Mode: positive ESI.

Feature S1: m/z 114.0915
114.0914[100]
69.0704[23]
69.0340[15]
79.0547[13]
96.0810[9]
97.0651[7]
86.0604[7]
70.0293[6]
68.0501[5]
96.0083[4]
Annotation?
The ion is C6H12NO+. (p = 1.00). tR 0.0 min.
Fragment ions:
- 68.0501: C4H6N+ loss of C2H6O
- 69.0340: C4H5O+ loss of C2H7N
- 69.0704: C5H9+ loss of CH3NO
- 70.0293: C3H4NO+ loss of C3H8
- 79.0547: C6H7+ loss of H2O + NH3
- 86.0604: C4H8NO+ loss of C2H4
- 96.0810: C6H10N+ loss of H2O
- 97.0651: C6H9O+ loss of NH3
- 114.0914: C6H12NO+ precursor

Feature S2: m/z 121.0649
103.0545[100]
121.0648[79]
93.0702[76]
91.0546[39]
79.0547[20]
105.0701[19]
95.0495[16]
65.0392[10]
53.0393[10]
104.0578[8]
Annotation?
The ion is C8H9O+. Likely class: Benzene and substituted derivatives. (p = 1.00). tR 0.1 min.
Fragment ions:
- 53.0393: C4H5+ loss of C4H4O
- 65.0392: C5H5+ loss of C3H4O
- 79.0547: C6H7+ loss of C2H2O
- 91.0546: C7H7+ loss of CH2O
- 93.0702: C7H9+ loss of CO
- 95.0495: C6H7O+ loss of C2H2
- 103.0545: C8H7+ loss of H2O
- 121.0648: C8H9O+ precursor

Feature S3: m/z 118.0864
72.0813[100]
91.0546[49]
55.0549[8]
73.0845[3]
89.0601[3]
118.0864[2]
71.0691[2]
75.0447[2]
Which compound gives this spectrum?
The ion is C5H12NO2+. Likely class: Carboxylic acids and derivatives. (p = 0.99). tR 0.1 min.
Fragment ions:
- 55.0549: C4H7+ loss of CH5NO2
- 72.0813: C4H10N+ loss of CH2O2
- 118.0864: C5H12NO2+ precursor

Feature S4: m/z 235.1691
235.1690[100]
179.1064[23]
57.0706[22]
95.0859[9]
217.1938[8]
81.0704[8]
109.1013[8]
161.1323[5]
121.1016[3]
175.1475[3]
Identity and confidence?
Likely formula C15H22O2 ([M+H]+, ion C15H23O2+). (p = 0.98). tR 0.1 min.
Ranked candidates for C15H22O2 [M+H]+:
- 3,5-Ditert-butyl-4-hydroxybenzaldehyde, CC(C)(C)c1cc(C=O)cc(C(C)(C)C)c1O: 0.11
- 3,5-Di-tert-butylsalicylaldehyde, CC(C)(C)c1cc(C=O)c(O)c(C(C)(C)C)c1: 0.11
- 3,5-Di-tert-butylbenzoic acid, CC(C)(C)c1cc(C(=O)O)cc(C(C)(C)C)c1: 0.04
- something else: 0.74
Fragment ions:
- 57.0706: C4H9+
- 81.0704: C6H9+
- 95.0859: C7H11+
- 109.1013: C8H13+
- 121.1016: C9H13+
- 161.1323: C12H17+ loss of C3H6O2
- 175.1475: C13H19+ loss of C2H4O2
- 179.1064: C11H15O2+ loss of C4H8
- 235.1690: C15H23O2+ precursor

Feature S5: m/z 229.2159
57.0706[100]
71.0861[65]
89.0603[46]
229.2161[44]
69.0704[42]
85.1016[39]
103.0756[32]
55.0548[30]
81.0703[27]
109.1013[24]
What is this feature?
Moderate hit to Myristic acid, C(CCCCCCC)CCCCCC(=O)O; C14H28O2 as [M+H]+. The formula is firmer than the structure. Lipid shorthand: FA 14:0. Could also be FA 14:0. tR 0.1 min.
Fragment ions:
- 55.0548: C4H7+
- 57.0706: C4H9+
- 69.0704: C5H9+
- 71.0861: C5H11+
- 81.0703: C6H9+
- 85.1016: C6H13+
- 103.0756: C5H11O2+
- 229.2161: C14H29O2+ precursor

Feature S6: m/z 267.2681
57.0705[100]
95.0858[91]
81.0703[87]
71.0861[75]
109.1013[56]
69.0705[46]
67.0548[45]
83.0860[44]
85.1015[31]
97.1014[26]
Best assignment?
The ion is C18H35O+. (p = 1.00). tR 0.1 min.
Ranked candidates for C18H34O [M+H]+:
- octadec-1-yn-3-ol, C#CC(O)CCCCCCCCCCCCCCC: 0.05
- octadec-1-en-5-one, C=CCCC(=O)CCCCCCCCCCCCC: 0.05
- octadec-17-en-6-one, C=CCCCCCCCCCCC(=O)CCCCC: 0.04
- something else: 0.86
Fragment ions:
- 57.0705: C4H9+
- 67.0548: C5H7+
- 69.0705: C5H9+
- 71.0861: C5H11+
- 81.0703: C6H9+
- 83.0860: C6H11+
- 85.1015: C6H13+
- 95.0858: C7H11+
- 97.1014: C7H13+
- 109.1013: C8H13+

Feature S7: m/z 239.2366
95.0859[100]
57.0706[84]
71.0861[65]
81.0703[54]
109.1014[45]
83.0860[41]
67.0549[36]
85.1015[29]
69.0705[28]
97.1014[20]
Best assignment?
The ion is C16H31O+. Likely class: Fatty Acyls. (p = 1.00). tR 0.1 min.
Fragment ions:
- 57.0706: C4H9+
- 67.0549: C5H7+
- 69.0705: C5H9+
- 71.0861: C5H11+
- 81.0703: C6H9+
- 83.0860: C6H11+
- 85.1015: C6H13+
- 95.0859: C7H11+
- 97.1014: C7H13+
- 109.1014: C8H13+

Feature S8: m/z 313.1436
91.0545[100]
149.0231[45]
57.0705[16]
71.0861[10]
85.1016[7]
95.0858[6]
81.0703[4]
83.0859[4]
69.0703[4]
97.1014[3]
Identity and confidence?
The ion is C19H21O4+. (p = 1.00). tR 0.1 min.
Fragment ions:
- 57.0705: C4H9+
- 69.0703: C5H9+
- 71.0861: C5H11+
- 81.0703: C6H9+
- 83.0859: C6H11+
- 85.1016: C6H13+
- 91.0545: C7H7+
- 95.0858: C7H11+
- 149.0231: C8H5O3+

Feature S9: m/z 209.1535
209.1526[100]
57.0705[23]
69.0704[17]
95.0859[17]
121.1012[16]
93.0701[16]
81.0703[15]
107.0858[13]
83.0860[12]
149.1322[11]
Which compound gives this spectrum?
The ion is C13H21O2+. (p = 1.00). tR 0.2 min.
Fragment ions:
- 57.0705: C4H9+
- 69.0704: C5H9+
- 81.0703: C6H9+
- 83.0860: C6H11+
- 93.0701: C7H9+
- 95.0859: C7H11+
- 107.0858: C8H11+
- 121.1012: C9H13+ loss of C4H8O2
- 149.1322: C11H17+ loss of C2H4O2
- 209.1526: C13H21O2+ precursor

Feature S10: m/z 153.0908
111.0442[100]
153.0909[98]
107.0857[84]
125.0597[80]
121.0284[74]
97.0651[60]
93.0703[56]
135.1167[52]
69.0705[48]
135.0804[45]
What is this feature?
The ion is C9H13O2+. (p = 1.00). tR 0.2 min.
Fragment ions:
- 69.0705: C5H9+ loss of C4H4O2
- 93.0703: C7H9+ loss of C2H4O2
- 97.0651: C6H9O+ loss of C3H4O
- 107.0857: C8H11+ loss of CH2O2
- 111.0442: C6H7O2+ loss of C3H6
- 125.0597: C7H9O2+ loss of C2H4
- 135.0804: C9H11O+ loss of H2O
- 153.0909: C9H13O2+ precursor

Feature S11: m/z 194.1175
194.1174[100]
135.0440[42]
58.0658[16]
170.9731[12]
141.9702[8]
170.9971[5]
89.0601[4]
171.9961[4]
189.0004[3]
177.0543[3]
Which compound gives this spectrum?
The ion is C11H16NO2+. (p = 0.99). tR 0.4 min.
Ranked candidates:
- 4-[2-(methylamino)propyl]benzoic acid, CNC(C)Cc1ccc(C(=O)O)cc1 as [M+H]+: 0.06
- 3,4-Methylenedioxy-N-methylamphetamine (MDMA), CNC(C)Cc1ccc2c(c1)OCO2 as [M+H]+: 0.06
- (4-carboxyphenyl)methyl-trimethylazanium, C[N+](C)(C)Cc1ccc(C(=O)O)cc1 as [M]+: 0.05
- something else: 0.83
Fragment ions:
- 58.0658: C3H8N+
- 135.0440: C8H7O2+ loss of C3H9N
- 194.1174: C11H16NO2+ precursor

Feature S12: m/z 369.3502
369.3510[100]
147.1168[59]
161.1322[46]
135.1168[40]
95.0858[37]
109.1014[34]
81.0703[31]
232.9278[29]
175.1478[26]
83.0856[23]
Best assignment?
The ion is C27H45+. Likely class: Steroids and steroid derivatives. (p = 1.00). tR 0.6 min.
Fragment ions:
- 81.0703: C6H9+
- 83.0856: C6H11+
- 95.0858: C7H11+
- 109.1014: C8H13+
- 135.1168: C10H15+
- 147.1168: C11H15+
- 161.1322: C12H17+
- 175.1478: C13H19+
- 369.3510: C27H45+ precursor

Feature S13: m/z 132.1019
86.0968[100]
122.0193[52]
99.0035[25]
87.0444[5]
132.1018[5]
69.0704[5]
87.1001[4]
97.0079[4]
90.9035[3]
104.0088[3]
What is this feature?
Likely formula C6H13NO2 ([M+H]+, ion C6H14NO2+). Likely class: Carboxylic acids and derivatives. (p = 0.98). tR 0.6 min.
Ranked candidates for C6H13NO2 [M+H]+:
- Leucine, CC(C)CC(N)C(=O)O: 0.30
- Isoleucine, CCC(C)C(N)C(=O)O: 0.13
- Norleucine, CCCCC(N)C(=O)O: 0.03
- something else: 0.54
Fragment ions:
- 69.0704: C5H9+ loss of CH5NO2
- 86.0968: C5H12N+ loss of CH2O2
- 87.0444: C4H7O2+ loss of C2H7N
- 132.1018: C6H14NO2+ precursor

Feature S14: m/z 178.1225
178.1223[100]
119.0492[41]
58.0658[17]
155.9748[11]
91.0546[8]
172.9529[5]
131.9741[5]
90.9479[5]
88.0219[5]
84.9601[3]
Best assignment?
The ion is C11H16NO+. (p = 1.00). tR 0.7 min.
Ranked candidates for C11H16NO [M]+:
- (2-formylphenyl)methyl-trimethylazanium, C[N+](C)(C)Cc1ccccc1C=O: 0.27
- trimethyl(phenacyl)azanium, C[N+](C)(C)CC(=O)c1ccccc1: 0.17
- (3-formylphenyl)methyl-trimethylazanium, C[N+](C)(C)Cc1cccc(C=O)c1: 0.11
- (4-formylphenyl)methyl-trimethylazanium, C[N+](C)(C)Cc1ccc(C=O)cc1: 0.07
- something else: 0.38
Fragment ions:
- 58.0658: C3H8N+
- 91.0546: C7H7+ loss of C4H9NO
- 119.0492: C8H7O+ loss of C3H9N
- 178.1223: C11H16NO+ precursor

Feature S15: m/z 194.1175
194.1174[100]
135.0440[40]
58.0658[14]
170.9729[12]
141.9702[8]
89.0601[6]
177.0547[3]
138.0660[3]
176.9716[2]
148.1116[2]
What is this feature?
The ion is C11H16NO2+. (p = 0.99). tR 0.8 min.
Ranked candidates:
- 4-[2-(methylamino)propyl]benzoic acid, CNC(C)Cc1ccc(C(=O)O)cc1 as [M+H]+: 0.06
- 3,4-Methylenedioxy-N-methylamphetamine (MDMA), CNC(C)Cc1ccc2c(c1)OCO2 as [M+H]+: 0.06
- (4-carboxyphenyl)methyl-trimethylazanium, C[N+](C)(C)Cc1ccc(C(=O)O)cc1 as [M]+: 0.05
- something else: 0.83
Fragment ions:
- 58.0658: C3H8N+
- 135.0440: C8H7O2+ loss of C3H9N
- 148.1116: C10H14N+ loss of CH2O2
- 194.1174: C11H16NO2+ precursor

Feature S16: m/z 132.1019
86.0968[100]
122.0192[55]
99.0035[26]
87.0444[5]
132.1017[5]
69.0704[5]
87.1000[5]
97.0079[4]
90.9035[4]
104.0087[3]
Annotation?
Likely formula C6H13NO2 ([M+H]+, ion C6H14NO2+). Likely class: Carboxylic acids and derivatives. (p = 0.98). tR 1.0 min.
Ranked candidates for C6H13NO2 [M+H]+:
- Leucine, CC(C)CC(N)C(=O)O: 0.30
- Isoleucine, CCC(C)C(N)C(=O)O: 0.13
- Norleucine, CCCCC(N)C(=O)O: 0.03
- something else: 0.54
Fragment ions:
- 69.0704: C5H9+ loss of CH5NO2
- 86.0968: C5H12N+ loss of CH2O2
- 87.0444: C4H7O2+ loss of C2H7N
- 132.1017: C6H14NO2+ precursor

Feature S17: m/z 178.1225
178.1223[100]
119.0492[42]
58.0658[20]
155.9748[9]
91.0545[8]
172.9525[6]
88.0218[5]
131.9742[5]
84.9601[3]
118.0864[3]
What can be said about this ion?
Likely formula C11H15NO ([M+H]+, ion C11H16NO+). (p = 0.94). tR 1.4 min.
Fragment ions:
- 58.0658: C3H8N+
- 91.0545: C7H7+ loss of C4H9NO
- 119.0492: C8H7O+ loss of C3H9N
- 178.1223: C11H16NO+ precursor

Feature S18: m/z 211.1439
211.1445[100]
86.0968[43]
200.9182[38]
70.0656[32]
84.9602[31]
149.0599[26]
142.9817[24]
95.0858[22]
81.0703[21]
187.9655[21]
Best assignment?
The ion is C11H19N2O2+. (p = 0.94). tR 2.1 min.
Fragment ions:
- 70.0656: C4H8N+
- 81.0703: C6H9+
- 86.0968: C5H12N+
- 95.0858: C7H11+
- 211.1445: C11H19N2O2+ precursor

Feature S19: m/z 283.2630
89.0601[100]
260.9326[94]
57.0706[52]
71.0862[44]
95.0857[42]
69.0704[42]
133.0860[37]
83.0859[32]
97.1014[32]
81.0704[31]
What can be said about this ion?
The ion is C18H35O2+. Likely class: Fatty Acyls. (p = 1.00). tR 2.5 min.
Fragment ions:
- 57.0706: C4H9+
- 69.0704: C5H9+
- 71.0862: C5H11+
- 81.0704: C6H9+
- 83.0859: C6H11+
- 95.0857: C7H11+
- 97.1014: C7H13+

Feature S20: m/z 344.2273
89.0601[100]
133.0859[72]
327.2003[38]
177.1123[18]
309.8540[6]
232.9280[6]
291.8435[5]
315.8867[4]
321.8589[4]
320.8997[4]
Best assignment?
C14H30O8, seen as [M+NH4]+; assigned to heptaethylene glycol, OCCOCCOCCOCCOCCOCCOCCO. Likely class: Organooxygen compounds. (p = 0.94). tR 2.6 min.
Ranked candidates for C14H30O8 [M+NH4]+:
- heptaethylene glycol, OCCOCCOCCOCCOCCOCCOCCO: 0.94
- something else: 0.06
Fragment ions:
- 89.0601: C4H9O2+ (*CCOCCO)
- 133.0859: C6H13O3+ (*CCOCCOCCO)
- 177.1123: C8H17O4+ (*CCOCCOCCOCCO)

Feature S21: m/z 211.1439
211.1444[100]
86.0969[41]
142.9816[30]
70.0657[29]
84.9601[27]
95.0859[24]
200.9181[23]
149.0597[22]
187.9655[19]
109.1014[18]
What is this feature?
The ion is C11H19N2O2+. (p = 0.97). tR 2.6 min.
Fragment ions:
- 70.0657: C4H8N+
- 86.0969: C5H12N+
- 95.0859: C7H11+
- 109.1014: C8H13+
- 211.1444: C11H19N2O2+ precursor

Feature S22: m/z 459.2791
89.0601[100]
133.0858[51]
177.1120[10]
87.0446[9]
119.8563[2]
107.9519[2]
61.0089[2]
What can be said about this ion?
C20H42O11, seen as [M+H]+; assigned to decaethylene glycol, OCCOCCOCCOCCOCCOCCOCCOCCOCCOCCO. (p = 0.92). tR 3.0 min.
Ranked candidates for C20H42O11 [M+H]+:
- decaethylene glycol, OCCOCCOCCOCCOCCOCCOCCOCCOCCOCCO: 0.92
- something else: 0.08
Fragment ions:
- 87.0446: C4H7O2+
- 89.0601: C4H9O2+ (*CCOCCO)
- 133.0858: C6H13O3+ (*CCOCCOCCO)
- 177.1120: C8H17O4+ (*CCOCCOCCOCCO)

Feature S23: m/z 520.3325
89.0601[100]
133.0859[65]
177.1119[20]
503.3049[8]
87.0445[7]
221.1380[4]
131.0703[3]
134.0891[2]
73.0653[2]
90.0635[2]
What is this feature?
[M+NH4]+ of undecaethylene glycol (C22H46O12); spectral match. OCCOCCOCCOCCOCCOCCOCCOCCOCCOCCOCCO. (Organic oxygen compounds / Organooxygen compounds). tR 3.1 min.
Fragment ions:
- 73.0653: C4H9O+
- 87.0445: C4H7O2+
- 89.0601: C4H9O2+ (*CCOCCO)
- 131.0703: C6H11O3+
- 133.0859: C6H13O3+ (*CCOCCOCCO)
- 177.1119: C8H17O4+ (*CCOCCOCCOCCO)
- 221.1380: C10H21O5+ (*CCOCCOCCOCCOCCO)
- 503.3049: C22H47O12+ loss of NH3

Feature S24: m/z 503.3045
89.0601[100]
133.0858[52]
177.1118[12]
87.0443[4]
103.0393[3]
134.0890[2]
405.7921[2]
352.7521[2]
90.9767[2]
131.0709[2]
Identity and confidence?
undecaethylene glycol, C22H46O12, [M+H]+, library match (level 2). SMILES C(COCCOCCOCCOCCOCCOCCO)OCCOCCOCCOCCO. Compound class: Organooxygen compounds. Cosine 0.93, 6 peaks. tR 3.1 min.
Fragment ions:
- 87.0443: C4H7O2+
- 89.0601: C4H9O2+ (*CCOCCO)
- 131.0709: C6H11O3+
- 133.0858: C6H13O3+ (*CCOCCOCCO)
- 177.1118: C8H17O4+ (*CCOCCOCCOCCO)

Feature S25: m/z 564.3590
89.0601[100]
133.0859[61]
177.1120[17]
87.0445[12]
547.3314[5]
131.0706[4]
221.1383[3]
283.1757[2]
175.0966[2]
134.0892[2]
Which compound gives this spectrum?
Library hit: dodecaethylene glycol; C24H50O13; [M+NH4]+; OCCOCCOCCOCCOCCOCCOCCOCCOCCOCCOCCOCCO. tR 3.2 min.
Fragment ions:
- 87.0445: C4H7O2+
- 89.0601: C4H9O2+ (*CCOCCO)
- 131.0706: C6H11O3+
- 133.0859: C6H13O3+ (*CCOCCOCCO)
- 175.0966: C8H15O4+
- 177.1120: C8H17O4+ (*CCOCCOCCOCCO)
- 221.1383: C10H21O5+ (*CCOCCOCCOCCOCCO)
- 547.3314: C24H51O13+ loss of NH3

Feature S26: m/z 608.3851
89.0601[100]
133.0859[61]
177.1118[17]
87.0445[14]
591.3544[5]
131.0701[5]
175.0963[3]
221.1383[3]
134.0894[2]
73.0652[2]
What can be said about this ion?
C26H54O14, [M+NH4]+: HO-PEG13-OH or an isomer (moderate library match). OCCOCCOCCOCCOCCOCCOCCOCCOCCOCCOCCOCCOCCO. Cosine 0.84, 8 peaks. tR 3.3 min.
Fragment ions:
- 73.0652: C4H9O+
- 87.0445: C4H7O2+
- 89.0601: C4H9O2+
- 133.0859: C6H13O3+
- 177.1118: C8H17O4+
- 221.1383: C10H21O5+

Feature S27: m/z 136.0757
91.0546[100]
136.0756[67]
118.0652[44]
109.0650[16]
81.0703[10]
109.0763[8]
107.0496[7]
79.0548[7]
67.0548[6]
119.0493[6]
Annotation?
The ion is C8H10NO+. (p = 1.00). tR 3.5 min.
Fragment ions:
- 67.0548: C5H7+ loss of C3H3NO
- 79.0548: C6H7+ loss of C2H3NO
- 81.0703: C6H9+ loss of C2HNO
- 91.0546: C7H7+ loss of CH3NO
- 107.0496: C7H7O+ loss of CH3N
- 109.0650: C7H9O+ loss of HCN
- 118.0652: C8H8N+ loss of H2O
- 119.0493: C8H7O+ loss of NH3
- 136.0756: C8H10NO+ precursor

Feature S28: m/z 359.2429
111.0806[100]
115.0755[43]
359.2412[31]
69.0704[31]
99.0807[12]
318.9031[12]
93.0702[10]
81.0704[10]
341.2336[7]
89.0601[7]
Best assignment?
Ion formula probably C19H35O6+. (p = 0.86). tR 3.7 min.
Ranked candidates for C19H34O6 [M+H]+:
- trimethyl tridecane-1,5,13-tricarboxylate, COC(=O)CCCCCCCCC(CCCCC(=O)OC)C(=O)OC: 0.15
- 6-[7-(2,2-dimethylbutanoyloxy)heptanoyloxy]hexanoic acid, CCC(C)(C)C(=O)OCCCCCCC(=O)OCCCCCC(=O)O: 0.07
- 7-(8-butoxy-8-oxooctanoyl)oxyheptanoic acid, CCCCOC(=O)CCCCCCC(=O)OCCCCCCC(=O)O: 0.04
- something else: 0.74
Fragment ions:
- 69.0704: C5H9+
- 81.0704: C6H9+
- 89.0601: C4H9O2+
- 93.0702: C7H9+
- 99.0807: C6H11O+
- 111.0806: C7H11O+
- 115.0755: C6H11O2+
- 341.2336: C19H33O5+ loss of H2O
- 359.2412: C19H35O6+ precursor

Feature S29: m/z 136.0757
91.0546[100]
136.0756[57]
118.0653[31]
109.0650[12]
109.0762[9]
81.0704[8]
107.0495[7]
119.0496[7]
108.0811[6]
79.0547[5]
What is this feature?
The ion is C8H10NO+. (p = 1.00). tR 3.9 min.
Fragment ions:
- 79.0547: C6H7+ loss of C2H3NO
- 81.0704: C6H9+ loss of C2HNO
- 91.0546: C7H7+ loss of CH3NO
- 107.0495: C7H7O+ loss of CH3N
- 108.0811: C7H10N+ loss of CO
- 109.0650: C7H9O+ loss of HCN
- 118.0653: C8H8N+ loss of H2O
- 119.0496: C8H7O+ loss of NH3
- 136.0756: C8H10NO+ precursor

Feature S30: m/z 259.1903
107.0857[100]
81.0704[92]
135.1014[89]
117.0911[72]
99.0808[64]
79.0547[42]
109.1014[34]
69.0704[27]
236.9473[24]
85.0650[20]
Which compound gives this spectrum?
Likely formula C14H26O4 ([M+H]+, ion C14H27O4+). (p = 0.91). tR 4.0 min.
Fragment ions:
- 69.0704: C5H9+
- 79.0547: C6H7+
- 81.0704: C6H9+
- 85.0650: C5H9O+
- 99.0808: C6H11O+
- 107.0857: C8H11+
- 109.1014: C8H13+
- 117.0911: C6H13O2+
- 135.1014: C6H15O3+

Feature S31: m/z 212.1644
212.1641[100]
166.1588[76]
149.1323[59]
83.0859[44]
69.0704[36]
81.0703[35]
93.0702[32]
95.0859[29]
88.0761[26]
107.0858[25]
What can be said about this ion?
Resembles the [M+H-H2O]+ spectrum of Dodecanedioic acid (O=C(O)CCCCCCCCCCC(=O)O, m/z 213.1485); the precursor differs by +HN -O. That gives C12H22NO2+. The scaffold is a hypothesis. tR 4.1 min.
Fragment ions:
- 69.0704: C5H9+
- 81.0703: C6H9+
- 83.0859: C6H11+
- 88.0761: C4H10NO+
- 93.0702: C7H9+
- 95.0859: C7H11+
- 107.0858: C8H11+
- 149.1323: C11H17+ loss of CH5NO2
- 166.1588: C11H20N+ loss of CH2O2
- 212.1641: C12H22NO2+ precursor

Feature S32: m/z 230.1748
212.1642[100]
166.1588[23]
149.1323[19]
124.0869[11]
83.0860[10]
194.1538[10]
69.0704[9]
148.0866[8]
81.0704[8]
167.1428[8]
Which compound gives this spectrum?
Likely formula C12H23NO3 ([M+H]+, ion C12H24NO3+). Likely class: Fatty Acyls. (p = 0.95). tR 4.2 min.
Ranked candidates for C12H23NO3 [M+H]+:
- 12-amino-12-oxododecanoic acid, NC(=O)CCCCCCCCCCC(=O)O (in silico): 0.21
- something else: 0.79
Fragment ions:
- 69.0704: C5H9+
- 81.0704: C6H9+
- 83.0860: C6H11+
- 149.1323: C11H17+ loss of CH7NO3
- 166.1588: C11H20N+ loss of CH2O2 + H2O
- 167.1428: C11H19O+ loss of CH5NO2
- 194.1538: C12H20NO+ loss of 2 H2O
- 212.1642: C12H22NO2+ loss of H2O

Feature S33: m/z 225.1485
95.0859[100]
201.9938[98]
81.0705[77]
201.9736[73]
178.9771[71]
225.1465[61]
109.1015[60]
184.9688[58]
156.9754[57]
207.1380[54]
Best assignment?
Likely formula C13H20O3 ([M+H]+, ion C13H21O3+). (p = 0.94). tR 4.2 min.
Ranked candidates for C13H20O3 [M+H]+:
- Methyl jasmonate, CCC=CCC1C(=O)CCC1CC(=O)OC: 0.06
- 3-heptyl-3,6-dihydro-1H-furo[3,4-c]furan-4-one, CCCCCCCC1OCC2=C1C(=O)OC2: 0.04
- something else: 0.90
Fragment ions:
- 81.0705: C6H9+
- 95.0859: C7H11+
- 109.1015: C8H13+
- 207.1380: C13H19O2+ loss of H2O
- 225.1465: C13H21O3+ precursor

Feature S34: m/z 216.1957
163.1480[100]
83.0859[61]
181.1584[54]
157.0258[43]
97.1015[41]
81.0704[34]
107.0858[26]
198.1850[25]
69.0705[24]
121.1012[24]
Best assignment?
The ion is C12H26NO2+. (p = 1.00). tR 4.3 min.
Fragment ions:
- 69.0705: C5H9+
- 81.0704: C6H9+
- 83.0859: C6H11+
- 97.1015: C7H13+
- 107.0858: C8H11+
- 121.1012: C9H13+ loss of C3H13NO2
- 163.1480: C12H19+ loss of 2 H2O + NH3
- 181.1584: C12H21O+ loss of H2O + NH3
- 198.1850: C12H24NO+ loss of H2O

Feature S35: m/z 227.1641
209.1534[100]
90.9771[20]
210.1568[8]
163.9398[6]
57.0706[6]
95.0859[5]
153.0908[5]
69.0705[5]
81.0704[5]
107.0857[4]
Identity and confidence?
Likely formula C13H22O3 ([M+H]+, ion C13H23O3+). (p = 0.94). tR 4.4 min.
Fragment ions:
- 57.0706: C4H9+
- 69.0705: C5H9+
- 81.0704: C6H9+
- 95.0859: C7H11+
- 153.0908: C9H13O2+ loss of C4H10O
- 209.1534: C13H21O2+ loss of H2O

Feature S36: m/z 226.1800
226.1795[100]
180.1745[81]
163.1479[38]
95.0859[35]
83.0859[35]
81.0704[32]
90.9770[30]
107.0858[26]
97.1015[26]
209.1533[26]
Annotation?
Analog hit: FA 13:1;O2 | [M+H-H2O]+ | delta -0.9840 | +HN -O. Ion formula C13H24NO2+. Most simply O replaced by NH (such as acid to amide), position undetermined. The formula is firmer than the structure. tR 4.5 min.
Fragment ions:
- 81.0704: C6H9+
- 83.0859: C6H11+
- 95.0859: C7H11+
- 97.1015: C7H13+
- 107.0858: C8H11+
- 163.1479: C12H19+ loss of CH5NO2
- 180.1745: C12H22N+ loss of CH2O2
- 226.1795: C13H24NO2+ precursor

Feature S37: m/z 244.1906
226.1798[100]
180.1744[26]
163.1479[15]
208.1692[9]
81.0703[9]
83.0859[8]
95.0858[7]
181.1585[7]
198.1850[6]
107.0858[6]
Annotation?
Likely formula C13H25NO3 ([M+H]+, ion C13H26NO3+). Likely class: Fatty Acyls. (p = 0.99). tR 4.5 min.
Ranked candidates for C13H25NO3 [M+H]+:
- 13-amino-13-oxotridecanoic acid, NC(=O)CCCCCCCCCCCC(=O)O (in silico): 0.21
- something else: 0.79
Fragment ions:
- 81.0703: C6H9+
- 83.0859: C6H11+
- 95.0858: C7H11+
- 107.0858: C8H11+
- 163.1479: C12H19+ loss of CH7NO3
- 180.1744: C12H22N+ loss of CH2O2 + H2O
- 181.1585: C12H21O+ loss of CH5NO2
- 198.1850: C12H24NO+ loss of CH2O2
- 208.1692: C13H22NO+ loss of 2 H2O
- 226.1798: C13H24NO2+ loss of H2O

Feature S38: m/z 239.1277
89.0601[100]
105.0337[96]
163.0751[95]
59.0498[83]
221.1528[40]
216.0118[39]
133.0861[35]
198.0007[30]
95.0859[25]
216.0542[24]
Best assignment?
Likely formula C13H18O4 ([M+H]+, ion C13H19O4+). (p = 0.93). tR 4.6 min.
Fragment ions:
- 59.0498: C3H7O+
- 89.0601: C4H9O2+
- 95.0859: C7H11+
- 105.0337: C7H5O+
- 133.0861: C6H13O3+
- 163.0751: C10H11O2+ loss of C3H8O2

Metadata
MS platform: Q Exactive
Method: C18 positive ESI Q Exactive Plus
Run type: standard
Dataset: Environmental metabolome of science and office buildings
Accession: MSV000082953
